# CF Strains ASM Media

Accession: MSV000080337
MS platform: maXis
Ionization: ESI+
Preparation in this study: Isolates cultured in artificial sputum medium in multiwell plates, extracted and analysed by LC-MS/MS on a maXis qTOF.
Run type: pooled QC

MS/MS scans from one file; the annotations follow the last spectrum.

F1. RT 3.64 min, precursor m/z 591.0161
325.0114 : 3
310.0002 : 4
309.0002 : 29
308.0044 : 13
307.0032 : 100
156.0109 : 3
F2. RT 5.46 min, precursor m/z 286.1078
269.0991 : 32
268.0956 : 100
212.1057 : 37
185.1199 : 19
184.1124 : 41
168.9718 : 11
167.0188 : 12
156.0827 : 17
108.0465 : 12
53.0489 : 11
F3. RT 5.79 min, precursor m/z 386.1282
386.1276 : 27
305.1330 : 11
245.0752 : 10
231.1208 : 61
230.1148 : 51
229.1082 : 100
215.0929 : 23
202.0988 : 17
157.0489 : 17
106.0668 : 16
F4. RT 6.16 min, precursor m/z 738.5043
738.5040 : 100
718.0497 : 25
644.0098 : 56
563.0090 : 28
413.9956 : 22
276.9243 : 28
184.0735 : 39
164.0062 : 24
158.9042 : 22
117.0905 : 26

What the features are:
F1 (591.0161): Composition C20H18Cl2N8NaO4S2+; not identified further. Class: Benzene and substituted derivatives.
F2 (286.1078): C16H16NO4+; most likely C16H15NO4 as [M+H]+. No structure assigned. Class: Coumarins and derivatives.
Ranked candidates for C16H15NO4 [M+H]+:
0.50 Coumarin 343, O=C(O)c1cc2cc3c4c(c2oc1=O)CCCN4CCC3
0.50 other
Peak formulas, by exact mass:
268.0956: C16H14NO3+ (H2O lost)
212.1057: C14H14NO+ (C2H2O3 lost)
184.1124: C13H14N+ (C3H2O4 lost)
F3 (386.1282): C18H20N5O3S+; most likely C18H19N5O3S as [M+H]+. No structure assigned.
Peak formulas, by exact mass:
386.1276: C18H20N5O3S+ precursor
245.0752: C13H13N2OS+ (C5H7N3O2 lost)
231.1208: C15H19S+ (C3HN5O3 lost)
229.1082: C12H13N4O+ (C6H7NO2S lost)
215.0929: C11H11N4O+ (C7H9NO2S lost)
F4 (738.5043): Formula only (level 4): ion C41H73NO8P+; adduct uncertain.
Peak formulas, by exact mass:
738.5040: C41H73NO8P+ precursor
184.0735: C5H15NO4P+
117.0905: C6H13O2+
